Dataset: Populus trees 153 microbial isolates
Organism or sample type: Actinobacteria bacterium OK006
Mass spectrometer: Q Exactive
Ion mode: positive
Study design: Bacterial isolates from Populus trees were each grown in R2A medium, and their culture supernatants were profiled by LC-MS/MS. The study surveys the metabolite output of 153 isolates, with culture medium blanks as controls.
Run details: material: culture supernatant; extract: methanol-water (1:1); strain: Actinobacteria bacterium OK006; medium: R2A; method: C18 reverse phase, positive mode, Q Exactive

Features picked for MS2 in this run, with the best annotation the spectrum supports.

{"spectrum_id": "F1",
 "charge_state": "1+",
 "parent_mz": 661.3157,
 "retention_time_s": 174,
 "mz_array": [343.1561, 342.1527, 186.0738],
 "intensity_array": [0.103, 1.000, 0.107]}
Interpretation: Ion C28H50N2NaO14+, likely [2M+Na]+ of C14H25NO7; structure open. Likely class: Carboxylic acids and derivatives. Another ion of the same compound would help confirm this. Estimated probability 0.92.
Assigned peaks: m/z 186.0738 C6H13NNaO4+; m/z 342.1527 C14H25NNaO7+

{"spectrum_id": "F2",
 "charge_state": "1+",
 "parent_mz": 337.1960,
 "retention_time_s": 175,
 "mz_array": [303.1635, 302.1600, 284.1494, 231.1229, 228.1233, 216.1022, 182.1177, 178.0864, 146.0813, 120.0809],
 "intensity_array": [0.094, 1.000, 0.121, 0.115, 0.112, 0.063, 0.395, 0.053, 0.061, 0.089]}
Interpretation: Ion C14H29N2O7+, likely [M+NH4]+ of C14H25NO7; structure open. Likely class: Carboxylic acids and derivatives. Estimated probability 0.98.
Assigned peaks: m/z 120.0809 C8H10N+; m/z 146.0813 C6H12NO3+; m/z 178.0864 C10H12NO2+; m/z 182.1177 C10H16NO2+; m/z 228.1233 C11H18NO4+; m/z 231.1229 C11H19O5+; m/z 284.1494 C14H22NO5+ (2 H2O + NH3 lost); m/z 302.1600 C14H24NO6+ (H2O + NH3 lost)

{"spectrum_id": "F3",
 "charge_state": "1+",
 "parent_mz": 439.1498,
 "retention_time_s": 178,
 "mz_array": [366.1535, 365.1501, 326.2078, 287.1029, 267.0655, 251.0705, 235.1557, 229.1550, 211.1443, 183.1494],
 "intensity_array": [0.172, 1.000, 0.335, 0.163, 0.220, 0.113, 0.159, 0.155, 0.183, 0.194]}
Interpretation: Ion C23H23N2O7+, likely [M+H]+ of C23H22N2O7; structure open. Estimated probability 0.93.
Assigned peaks: m/z 251.0705 C16H11O3+; m/z 267.0655 C16H11O4+; m/z 287.1029 C15H15N2O4+; m/z 365.1501 C21H21N2O4+ (C2H2O3 lost)

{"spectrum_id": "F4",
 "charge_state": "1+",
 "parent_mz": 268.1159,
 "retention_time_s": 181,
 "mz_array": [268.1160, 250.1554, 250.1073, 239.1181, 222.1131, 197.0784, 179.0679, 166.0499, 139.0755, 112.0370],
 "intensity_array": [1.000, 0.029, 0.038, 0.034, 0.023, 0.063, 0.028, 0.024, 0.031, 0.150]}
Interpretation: Ion C11H19NNaO5+, likely [M+Na]+ of C11H19NO5; structure open. Likely class: Carboxylic acids and derivatives. Estimated probability 0.97.
Assigned peaks: m/z 112.0370 C3H7NNaO2+; m/z 139.0755 C8H11O2+; m/z 166.0499 C8H8NO3+; m/z 179.0679 C8H12NaO3+ (C3H7NO2 lost); m/z 197.0784 C8H14NaO4+ (C3H5NO lost); m/z 268.1160 C11H19NNaO5+ (precursor)

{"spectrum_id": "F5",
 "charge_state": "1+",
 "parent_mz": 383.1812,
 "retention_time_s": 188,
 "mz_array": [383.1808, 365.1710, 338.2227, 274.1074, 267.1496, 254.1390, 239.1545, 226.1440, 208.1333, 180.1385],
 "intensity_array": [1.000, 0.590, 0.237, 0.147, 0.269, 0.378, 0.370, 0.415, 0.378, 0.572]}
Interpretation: Ion formula probably C18H27N2O7+. Estimated probability 0.90.
Assigned peaks: m/z 180.1385 C11H18NO+; m/z 208.1333 C12H18NO2+; m/z 226.1440 C12H20NO3+; m/z 239.1545 C16H19N2+; m/z 254.1390 C13H20NO4+; m/z 267.1496 C17H19N2O+; m/z 274.1074 C15H16NO4+; m/z 365.1710 C18H25N2O6+ (H2O lost); m/z 383.1808 C18H27N2O7+ (precursor)

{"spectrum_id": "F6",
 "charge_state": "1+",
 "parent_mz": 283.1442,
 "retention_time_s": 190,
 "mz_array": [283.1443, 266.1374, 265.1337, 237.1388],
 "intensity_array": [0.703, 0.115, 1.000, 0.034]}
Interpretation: Ion C17H19N2O2+, likely [M+H]+ of C17H18N2O2; structure open. Estimated probability 0.90.
Possible structures for C17H18N2O2 [M+H]+ (probability): Cc1ccc2c(=O)[nH]c(-c3ccc(C(C)(C)O)cc3)cn12, p=0.09; O=C(O)CCCCCc1nccc2c1[nH]c1ccccc12 (in silico), p=0.04; not listed, p=0.87
Assigned peaks: m/z 265.1337 C17H17N2O+ (H2O lost); m/z 283.1443 C17H19N2O2+ (precursor)

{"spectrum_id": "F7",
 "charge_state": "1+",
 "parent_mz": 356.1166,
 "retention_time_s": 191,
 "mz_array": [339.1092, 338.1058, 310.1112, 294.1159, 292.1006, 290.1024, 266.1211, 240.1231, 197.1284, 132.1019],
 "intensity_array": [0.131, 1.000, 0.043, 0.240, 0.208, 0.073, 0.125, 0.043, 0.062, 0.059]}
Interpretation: Ion C16H22NO6S+, likely [M+H]+ of C16H21NO6S; structure open. Likely class: Carboxylic acids and derivatives. Estimated probability 0.94.
Assigned peaks: m/z 132.1019 C6H14NO2+; m/z 240.1231 C12H18NO4+; m/z 266.1211 C14H20NO2S+ (C2H2O4 lost); m/z 290.1024 C15H16NO5+ (CH6OS lost); m/z 292.1006 C15H18NO3S+ (CH2O2 + H2O lost); m/z 294.1159 C15H20NO3S+ (CH2O3 lost); m/z 310.1112 C15H20NO4S+ (CH2O2 lost); m/z 338.1058 C16H20NO5S+ (H2O lost)

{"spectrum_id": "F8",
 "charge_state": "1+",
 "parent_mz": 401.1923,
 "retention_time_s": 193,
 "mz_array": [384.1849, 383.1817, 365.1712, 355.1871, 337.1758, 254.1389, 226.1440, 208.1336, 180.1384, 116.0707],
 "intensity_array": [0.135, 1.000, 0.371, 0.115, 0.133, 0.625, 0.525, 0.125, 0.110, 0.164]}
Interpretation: Ion C18H29N2O8+, likely [M+H]+ of C18H28N2O8; structure open. Likely class: Carboxylic acids and derivatives. Estimated probability 0.96.
Assigned peaks: m/z 116.0707 C5H10NO2+; m/z 180.1384 C11H18NO+; m/z 208.1336 C12H18NO2+; m/z 226.1440 C12H20NO3+; m/z 254.1389 C13H20NO4+; m/z 337.1758 C17H25N2O5+ (CH2O2 + H2O lost); m/z 355.1871 C17H27N2O6+ (CH2O2 lost); m/z 365.1712 C18H25N2O6+ (2 H2O lost); m/z 383.1817 C18H27N2O7+ (H2O lost)

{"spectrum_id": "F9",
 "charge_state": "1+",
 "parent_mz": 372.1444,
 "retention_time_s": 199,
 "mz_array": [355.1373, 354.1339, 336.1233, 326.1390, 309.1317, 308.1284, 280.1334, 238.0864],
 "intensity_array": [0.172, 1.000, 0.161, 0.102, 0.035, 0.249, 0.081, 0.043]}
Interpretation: Ion C20H22NO6+, likely [M+H]+ of C20H21NO6; structure open. Estimated probability 0.97.
Assigned peaks: m/z 238.0864 C15H12NO2+; m/z 280.1334 C18H18NO2+ (C2H4O4 lost); m/z 308.1284 C19H18NO3+ (CH2O2 + H2O lost); m/z 326.1390 C19H20NO4+ (CH2O2 lost); m/z 336.1233 C20H18NO4+ (2 H2O lost); m/z 354.1339 C20H20NO5+ (H2O lost)

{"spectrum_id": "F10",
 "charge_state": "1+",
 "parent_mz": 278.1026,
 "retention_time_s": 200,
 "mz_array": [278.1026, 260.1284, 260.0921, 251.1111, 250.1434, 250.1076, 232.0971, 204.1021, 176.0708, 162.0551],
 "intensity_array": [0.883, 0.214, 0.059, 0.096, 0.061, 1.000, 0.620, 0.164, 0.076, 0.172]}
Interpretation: Composition C14H16NO5+; not identified further. Likely class: Carboxylic acids and derivatives. Estimated probability 0.99.
Assigned peaks: m/z 162.0551 C9H8NO2+; m/z 176.0708 C10H10NO2+; m/z 204.1021 C12H14NO2+ (C2H2O3 lost); m/z 232.0971 C13H14NO3+ (CH2O2 lost); m/z 250.1076 C13H16NO4+ (CO lost); m/z 260.0921 C14H14NO4+ (H2O lost); m/z 278.1026 C14H16NO5+ (precursor)

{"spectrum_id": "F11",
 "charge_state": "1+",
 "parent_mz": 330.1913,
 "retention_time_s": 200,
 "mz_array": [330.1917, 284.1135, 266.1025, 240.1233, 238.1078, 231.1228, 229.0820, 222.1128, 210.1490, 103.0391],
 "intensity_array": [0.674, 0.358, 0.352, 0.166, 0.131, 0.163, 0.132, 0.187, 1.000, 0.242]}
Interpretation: Composition C16H28NO6+; not identified further. Estimated probability 0.99.
Assigned peaks: m/z 103.0391 C4H7O3+; m/z 210.1490 C12H20NO2+; m/z 231.1228 C11H19O5+ (C5H9NO lost); m/z 240.1233 C12H18NO4+ (C4H10O2 lost); m/z 330.1917 C16H28NO6+ (precursor)

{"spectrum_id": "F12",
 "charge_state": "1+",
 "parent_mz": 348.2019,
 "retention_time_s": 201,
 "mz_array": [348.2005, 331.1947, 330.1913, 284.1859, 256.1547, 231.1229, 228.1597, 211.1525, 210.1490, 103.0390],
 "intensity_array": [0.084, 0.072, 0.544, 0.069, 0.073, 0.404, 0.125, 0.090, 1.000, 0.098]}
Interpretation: Ion C16H30NO7+, likely [M+H]+ of C16H29NO7; structure open. Likely class: Carboxylic acids and derivatives. Estimated probability 0.99.
Assigned peaks: m/z 103.0390 C4H7O3+; m/z 210.1490 C12H20NO2+; m/z 228.1597 C12H22NO3+; m/z 231.1229 C11H19O5+; m/z 256.1547 C13H22NO4+ (C3H8O3 lost); m/z 284.1859 C15H26NO4+ (CH2O2 + H2O lost); m/z 330.1913 C16H28NO6+ (H2O lost); m/z 348.2005 C16H30NO7+ (precursor)

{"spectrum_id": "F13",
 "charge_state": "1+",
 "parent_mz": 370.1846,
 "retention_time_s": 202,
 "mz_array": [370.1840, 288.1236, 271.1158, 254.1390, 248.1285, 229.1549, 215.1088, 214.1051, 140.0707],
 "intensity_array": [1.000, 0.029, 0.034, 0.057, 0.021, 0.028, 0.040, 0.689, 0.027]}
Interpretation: Unknown.

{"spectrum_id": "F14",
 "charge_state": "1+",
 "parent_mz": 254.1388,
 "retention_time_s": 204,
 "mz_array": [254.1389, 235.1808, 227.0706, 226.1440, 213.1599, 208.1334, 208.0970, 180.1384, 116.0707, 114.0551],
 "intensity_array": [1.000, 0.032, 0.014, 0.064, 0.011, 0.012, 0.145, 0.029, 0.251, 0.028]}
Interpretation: Ion formula probably C13H20NO4+. Likely class: Carboxylic acids and derivatives. Estimated probability 0.87.
Assigned peaks: m/z 114.0551 C5H8NO2+; m/z 116.0707 C5H10NO2+; m/z 180.1384 C11H18NO+ (C2H2O3 lost); m/z 208.0970 C11H14NO3+ (C2H6O lost); m/z 208.1334 C12H18NO2+ (CH2O2 lost); m/z 226.1440 C12H20NO3+ (CO lost); m/z 254.1389 C13H20NO4+ (precursor)

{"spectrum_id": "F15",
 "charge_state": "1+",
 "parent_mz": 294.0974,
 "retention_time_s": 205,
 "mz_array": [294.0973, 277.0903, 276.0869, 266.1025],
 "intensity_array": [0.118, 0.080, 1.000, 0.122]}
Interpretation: Ion C14H16NO6+, likely [M+H]+ of C14H15NO6; structure open. Estimated probability 0.95.
Assigned peaks: m/z 266.1025 C13H16NO5+ (CO lost); m/z 276.0869 C14H14NO5+ (H2O lost); m/z 294.0973 C14H16NO6+ (precursor)

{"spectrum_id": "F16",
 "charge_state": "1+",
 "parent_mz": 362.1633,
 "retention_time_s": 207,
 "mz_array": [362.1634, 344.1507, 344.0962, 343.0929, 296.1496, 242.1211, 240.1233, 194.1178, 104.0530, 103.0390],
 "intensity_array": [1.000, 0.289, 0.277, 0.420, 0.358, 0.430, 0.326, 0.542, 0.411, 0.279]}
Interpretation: Composition C16H28NO6S+; not identified further. Another ion of the same compound would help confirm this. Estimated probability 0.97.
Assigned peaks: m/z 103.0390 C4H7O3+; m/z 104.0530 C4H10NS+; m/z 194.1178 C11H16NO2+; m/z 240.1233 C12H18NO4+; m/z 242.1211 C12H20NO2S+; m/z 296.1496 C15H22NO5+ (CH6OS lost); m/z 362.1634 C16H28NO6S+ (precursor)

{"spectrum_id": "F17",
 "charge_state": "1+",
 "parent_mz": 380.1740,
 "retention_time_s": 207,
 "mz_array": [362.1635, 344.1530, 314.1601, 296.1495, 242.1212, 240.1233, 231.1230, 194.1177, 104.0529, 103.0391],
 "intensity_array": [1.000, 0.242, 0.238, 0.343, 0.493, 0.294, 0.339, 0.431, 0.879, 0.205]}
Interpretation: Ion C16H30NO7S+, likely [M+H]+ of C16H29NO7S; structure open. Likely class: Carboxylic acids and derivatives. Estimated probability 0.99.
Assigned peaks: m/z 103.0391 C4H7O3+; m/z 104.0529 C4H10NS+; m/z 194.1177 C11H16NO2+; m/z 231.1230 C11H19O5+; m/z 240.1233 C12H18NO4+; m/z 242.1212 C12H20NO2S+; m/z 296.1495 C15H22NO5+ (CH8O2S lost); m/z 314.1601 C15H24NO6+ (CH6OS lost); m/z 344.1530 C16H26NO5S+ (2 H2O lost); m/z 362.1635 C16H28NO6S+ (H2O lost)

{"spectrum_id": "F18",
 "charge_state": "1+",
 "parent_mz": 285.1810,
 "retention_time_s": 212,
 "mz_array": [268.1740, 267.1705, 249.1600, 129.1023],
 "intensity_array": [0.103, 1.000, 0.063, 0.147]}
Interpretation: Ion formula probably C14H25N2O4+. Estimated probability 0.63.
Assigned peaks: m/z 129.1023 C6H13N2O+; m/z 249.1600 C14H21N2O2+ (2 H2O lost); m/z 267.1705 C14H23N2O3+ (H2O lost)

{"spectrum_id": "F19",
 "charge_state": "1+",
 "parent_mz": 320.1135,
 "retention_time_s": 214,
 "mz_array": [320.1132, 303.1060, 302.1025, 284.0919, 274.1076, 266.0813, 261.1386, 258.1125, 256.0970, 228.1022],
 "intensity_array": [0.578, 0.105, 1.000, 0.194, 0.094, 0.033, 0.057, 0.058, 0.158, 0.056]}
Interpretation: Ion C16H18NO6+, likely [M+H]+ of C16H17NO6; structure open. Estimated probability 0.86.
Assigned peaks: m/z 228.1022 C14H14NO2+ (C2H4O4 lost); m/z 256.0970 C15H14NO3+ (CH2O2 + H2O lost); m/z 258.1125 C15H16NO3+ (CH2O3 lost); m/z 274.1076 C15H16NO4+ (CH2O2 lost); m/z 284.0919 C16H14NO4+ (2 H2O lost); m/z 302.1025 C16H16NO5+ (H2O lost); m/z 320.1132 C16H18NO6+ (precursor)

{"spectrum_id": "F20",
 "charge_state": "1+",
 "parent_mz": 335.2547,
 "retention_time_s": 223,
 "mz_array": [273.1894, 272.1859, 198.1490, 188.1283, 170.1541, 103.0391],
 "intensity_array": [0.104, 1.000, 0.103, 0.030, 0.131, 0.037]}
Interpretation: Unassigned.

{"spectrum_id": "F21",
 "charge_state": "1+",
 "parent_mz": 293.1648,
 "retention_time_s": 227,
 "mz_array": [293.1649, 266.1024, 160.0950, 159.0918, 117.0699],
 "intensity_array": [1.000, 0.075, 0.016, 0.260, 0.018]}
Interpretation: Composition C19H21N2O+; not identified further. Estimated probability 0.93.
Assigned peaks: m/z 117.0699 C9H9+; m/z 159.0918 C10H11N2+; m/z 293.1649 C19H21N2O+ (precursor)

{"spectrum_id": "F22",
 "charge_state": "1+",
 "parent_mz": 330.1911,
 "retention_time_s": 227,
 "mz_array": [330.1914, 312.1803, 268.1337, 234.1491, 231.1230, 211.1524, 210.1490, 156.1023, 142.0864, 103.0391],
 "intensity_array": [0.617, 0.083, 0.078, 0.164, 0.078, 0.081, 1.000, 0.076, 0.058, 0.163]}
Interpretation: Composition C16H28NO6+; not identified further. Likely class: Carboxylic acids and derivatives. Estimated probability 0.99.
Assigned peaks: m/z 103.0391 C4H7O3+; m/z 142.0864 C7H12NO2+; m/z 156.1023 C8H14NO2+; m/z 210.1490 C12H20NO2+; m/z 231.1230 C11H19O5+ (C5H9NO lost); m/z 234.1491 C14H20NO2+ (C2H8O4 lost); m/z 312.1803 C16H26NO5+ (H2O lost); m/z 330.1914 C16H28NO6+ (precursor)

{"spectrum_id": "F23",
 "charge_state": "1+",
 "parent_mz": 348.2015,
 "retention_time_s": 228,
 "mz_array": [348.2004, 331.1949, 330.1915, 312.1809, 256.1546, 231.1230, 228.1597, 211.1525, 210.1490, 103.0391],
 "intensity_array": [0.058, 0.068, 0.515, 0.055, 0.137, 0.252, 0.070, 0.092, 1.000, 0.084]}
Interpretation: Ion C16H30NO7+, likely [M+H]+ of C16H29NO7; structure open. Likely class: Carboxylic acids and derivatives. Estimated probability 0.99.
Assigned peaks: m/z 103.0391 C4H7O3+; m/z 210.1490 C12H20NO2+; m/z 228.1597 C12H22NO3+; m/z 231.1230 C11H19O5+; m/z 256.1546 C13H22NO4+ (C3H8O3 lost); m/z 312.1809 C16H26NO5+ (2 H2O lost); m/z 330.1915 C16H28NO6+ (H2O lost); m/z 348.2004 C16H30NO7+ (precursor)

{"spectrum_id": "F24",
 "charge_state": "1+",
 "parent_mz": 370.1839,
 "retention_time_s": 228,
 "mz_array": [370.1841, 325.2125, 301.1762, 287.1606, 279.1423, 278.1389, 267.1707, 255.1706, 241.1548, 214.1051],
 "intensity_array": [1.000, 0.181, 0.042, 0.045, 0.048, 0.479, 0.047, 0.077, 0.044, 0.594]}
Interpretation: Ion C16H29NNaO7+, likely [M+Na]+ of C16H29NO7; structure open. Another ion of the same compound would help confirm this. Estimated probability 0.93.
Assigned peaks: m/z 214.1051 C8H17NNaO4+; m/z 278.1389 C15H20NO4+ (CH9NaO3 lost); m/z 370.1841 C16H29NNaO7+ (precursor)

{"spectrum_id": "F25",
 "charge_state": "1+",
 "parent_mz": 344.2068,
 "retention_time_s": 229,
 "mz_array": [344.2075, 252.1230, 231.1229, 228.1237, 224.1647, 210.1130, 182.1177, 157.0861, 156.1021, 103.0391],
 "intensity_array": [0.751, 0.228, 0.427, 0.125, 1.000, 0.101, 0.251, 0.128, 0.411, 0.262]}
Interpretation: Composition C17H30NO6+; not identified further. Estimated probability 0.97.
Assigned peaks: m/z 103.0391 C4H7O3+; m/z 156.1021 C8H14NO2+; m/z 157.0861 C8H13O3+; m/z 182.1177 C10H16NO2+; m/z 210.1130 C11H16NO3+; m/z 224.1647 C13H22NO2+; m/z 228.1237 C11H18NO4+; m/z 231.1229 C11H19O5+; m/z 344.2075 C17H30NO6+ (precursor)

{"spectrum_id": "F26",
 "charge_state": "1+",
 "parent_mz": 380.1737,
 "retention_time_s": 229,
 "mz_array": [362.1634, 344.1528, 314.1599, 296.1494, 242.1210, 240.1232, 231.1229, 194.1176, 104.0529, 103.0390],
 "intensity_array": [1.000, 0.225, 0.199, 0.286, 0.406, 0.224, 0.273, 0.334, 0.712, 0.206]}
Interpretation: Ion C16H30NO7S+, likely [M+H]+ of C16H29NO7S; structure open. Likely class: Carboxylic acids and derivatives. Estimated probability 0.99.
Assigned peaks: m/z 103.0390 C4H7O3+; m/z 104.0529 C4H10NS+; m/z 194.1176 C11H16NO2+; m/z 231.1229 C11H19O5+; m/z 240.1232 C12H18NO4+; m/z 242.1210 C12H20NO2S+; m/z 296.1494 C15H22NO5+ (CH8O2S lost); m/z 314.1599 C15H24NO6+ (CH6OS lost); m/z 344.1528 C16H26NO5S+ (2 H2O lost); m/z 362.1634 C16H28NO6S+ (H2O lost)

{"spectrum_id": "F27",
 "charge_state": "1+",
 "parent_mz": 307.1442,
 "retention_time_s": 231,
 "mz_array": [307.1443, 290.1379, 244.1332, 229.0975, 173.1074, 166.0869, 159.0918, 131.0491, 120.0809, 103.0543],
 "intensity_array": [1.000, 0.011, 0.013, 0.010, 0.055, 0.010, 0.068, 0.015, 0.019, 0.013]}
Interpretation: Ion formula probably C19H19N2O2+. Estimated probability 0.68.
Assigned peaks: m/z 103.0543 C8H7+; m/z 120.0809 C8H10N+; m/z 131.0491 C9H7O+; m/z 159.0918 C10H11N2+; m/z 166.0869 C9H12NO2+; m/z 173.1074 C11H13N2+; m/z 229.0975 C13H13N2O2+ (C6H6 lost); m/z 307.1443 C19H19N2O2+ (precursor)

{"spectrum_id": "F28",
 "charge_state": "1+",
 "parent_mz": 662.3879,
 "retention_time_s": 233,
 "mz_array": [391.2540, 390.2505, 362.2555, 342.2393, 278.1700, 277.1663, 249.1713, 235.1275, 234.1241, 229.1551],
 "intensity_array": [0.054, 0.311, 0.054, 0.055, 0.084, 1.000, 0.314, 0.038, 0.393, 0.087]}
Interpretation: Not annotated.

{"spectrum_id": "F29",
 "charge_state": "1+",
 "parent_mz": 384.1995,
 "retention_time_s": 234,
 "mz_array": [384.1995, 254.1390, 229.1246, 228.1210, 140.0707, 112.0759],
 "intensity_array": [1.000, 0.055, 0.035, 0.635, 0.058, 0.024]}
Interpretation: Ion C17H31NNaO7+, likely [M+Na]+ of C17H31NO7; structure open. Likely class: Carboxylic acids and derivatives. Another ion of the same compound would help confirm this. Estimated probability 0.93.
Assigned peaks: m/z 140.0707 C7H10NO2+; m/z 228.1210 C9H19NNaO4+; m/z 254.1390 C13H20NO4+; m/z 384.1995 C17H31NNaO7+ (precursor)

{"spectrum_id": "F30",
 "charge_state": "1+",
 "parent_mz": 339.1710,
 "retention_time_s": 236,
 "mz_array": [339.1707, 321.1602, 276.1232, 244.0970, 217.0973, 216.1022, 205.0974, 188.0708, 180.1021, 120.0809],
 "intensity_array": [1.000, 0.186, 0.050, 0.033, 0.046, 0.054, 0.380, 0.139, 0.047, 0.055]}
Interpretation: Ion C20H23N2O3+, likely [M+H]+ of C20H22N2O3; structure open. Estimated probability 0.86.
Assigned peaks: m/z 120.0809 C8H10N+; m/z 180.1021 C10H14NO2+; m/z 188.0708 C11H10NO2+; m/z 205.0974 C11H13N2O2+; m/z 216.1022 C13H14NO2+; m/z 217.0973 C12H13N2O2+; m/z 244.0970 C14H14NO3+ (C6H9N lost); m/z 321.1602 C20H21N2O2+ (H2O lost); m/z 339.1707 C20H23N2O3+ (precursor)
